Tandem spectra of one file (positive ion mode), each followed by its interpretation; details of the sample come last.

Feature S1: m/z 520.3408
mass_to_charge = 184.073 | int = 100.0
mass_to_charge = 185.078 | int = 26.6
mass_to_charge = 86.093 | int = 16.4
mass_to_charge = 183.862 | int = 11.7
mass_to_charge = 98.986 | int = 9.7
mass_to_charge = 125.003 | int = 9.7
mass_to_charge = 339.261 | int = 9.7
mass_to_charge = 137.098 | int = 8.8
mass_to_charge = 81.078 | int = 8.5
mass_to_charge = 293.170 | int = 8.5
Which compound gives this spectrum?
lysophosphatidylcholine; LPC 18:2; C26H50NO7P; [M+H]+. Double-bond position and branching are not determined. Retention 6.4 min.

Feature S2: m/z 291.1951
mass_to_charge = 249.185 | int = 100.0 | id = C16H25O2+ loss of C2H2O
mass_to_charge = 233.153 | int = 61.8 | id = C15H21O2+ loss of C3H6O
mass_to_charge = 203.106 | int = 30.5 | id = C13H15O2+ loss of C5H12O
mass_to_charge = 250.189 | int = 25.0
mass_to_charge = 191.105 | int = 20.6
mass_to_charge = 161.097 | int = 15.1 | id = C11H13O+
mass_to_charge = 131.087 | int = 14.8
mass_to_charge = 219.136 | int = 14.3
mass_to_charge = 220.143 | int = 11.8
mass_to_charge = 291.194 | int = 11.2 | id = precursor
Best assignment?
Composition C18H27O3+; not identified further. Retention 6.7 min.
Structure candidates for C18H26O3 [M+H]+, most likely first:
- Inocoterone acetate, CCC1=C2CCC3(C)C(OC(C)=O)CCC3C2CCC1=O (46%)
- something else (54%)

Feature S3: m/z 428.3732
mass_to_charge = 309.278 | int = 100.0 | id = C20H37O2+
mass_to_charge = 324.326 | int = 66.1 | id = C21H42NO+
mass_to_charge = 310.287 | int = 34.9
mass_to_charge = 325.328 | int = 16.1
mass_to_charge = 339.223 | int = 7.3
mass_to_charge = 172.106 | int = 6.2
mass_to_charge = 136.115 | int = 6.1
mass_to_charge = 132.101 | int = 6.0
mass_to_charge = 137.058 | int = 6.0
mass_to_charge = 125.100 | int = 5.8
What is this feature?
Composition C25H50NO4+; not identified further. Retention 7.6 min.

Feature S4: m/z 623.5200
mass_to_charge = 323.256 | int = 100.0 | id = C18H36NaO3+
mass_to_charge = 321.240 | int = 38.5 | id = C18H34NaO3+
mass_to_charge = 324.259 | int = 18.0
mass_to_charge = 322.243 | int = 10.3
mass_to_charge = 323.220 | int = 10.1 | id = C17H32NaO4+
mass_to_charge = 325.260 | int = 7.1
mass_to_charge = 184.071 | int = 4.7
mass_to_charge = 324.222 | int = 4.3
Identity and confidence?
Composition C36H72NaO6+; not identified further. Retention 7.7 min.

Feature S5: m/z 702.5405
mass_to_charge = 184.073 | int = 100.0
mass_to_charge = 564.535 | int = 75.0 | id = C36H70NO3+
mass_to_charge = 563.539 | int = 31.6 | id = C37H71O3+
mass_to_charge = 339.287 | int = 31.2
mass_to_charge = 364.261 | int = 25.2 | id = C18H39NO4P+
mass_to_charge = 340.297 | int = 24.1
mass_to_charge = 605.551 | int = 23.3 | id = C39H73O4+ loss of H4NO3P
mass_to_charge = 177.115 | int = 20.5 | id = C11H15NO+•
mass_to_charge = 405.311 | int = 20.3
mass_to_charge = 266.257 | int = 19.1
What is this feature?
The ion is best explained as C39H77NO7P+. Retention 8.0 min.

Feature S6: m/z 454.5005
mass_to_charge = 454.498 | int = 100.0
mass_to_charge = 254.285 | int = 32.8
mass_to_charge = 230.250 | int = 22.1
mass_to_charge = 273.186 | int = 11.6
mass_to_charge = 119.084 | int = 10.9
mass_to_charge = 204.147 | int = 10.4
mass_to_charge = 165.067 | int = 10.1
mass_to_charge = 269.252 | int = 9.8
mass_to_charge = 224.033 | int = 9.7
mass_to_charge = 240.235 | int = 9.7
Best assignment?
No confident match or formula. Retention 9.5 min.

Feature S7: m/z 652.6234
mass_to_charge = 264.268 | int = 100.0 | id = C18H34N+
mass_to_charge = 252.268 | int = 32.7
mass_to_charge = 265.271 | int = 26.5
mass_to_charge = 282.280 | int = 20.1 | id = C18H36NO+
mass_to_charge = 617.606 | int = 9.8
mass_to_charge = 632.633 | int = 6.2
mass_to_charge = 253.274 | int = 5.4
mass_to_charge = 649.476 | int = 5.4
mass_to_charge = 292.296 | int = 5.1
mass_to_charge = 283.284 | int = 4.8
What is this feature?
Likely formula C41H81NO4 ([M+H]+, ion C41H82NO4+). Likely class: Sphingolipids. Retention 10.7 min.

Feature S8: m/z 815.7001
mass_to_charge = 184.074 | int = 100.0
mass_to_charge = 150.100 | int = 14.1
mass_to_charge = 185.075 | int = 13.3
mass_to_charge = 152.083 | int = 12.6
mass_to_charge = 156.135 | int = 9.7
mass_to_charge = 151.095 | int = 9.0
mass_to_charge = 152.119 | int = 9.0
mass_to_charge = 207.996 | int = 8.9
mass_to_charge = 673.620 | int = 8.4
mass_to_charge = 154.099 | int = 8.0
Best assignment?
Lipid: SM 42:1;O2 (C47H95N2O6P, [M+H]+). Retention 11.9 min.

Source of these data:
Species: Homo sapiens sputum microbiota with fermented food microbes
Acquired on: maXis
Study design: Co-cultures of cystic fibrosis sputum samples with fermented food samples were grown in the WinCF system. Designs include fermented foods alone, sputum alone, sputum with food, and fermented foods at varying pH.
Treatment: co-culture with fermented food FF10
Material: cystic fibrosis sputum
Study: CF Sputum vs. Food
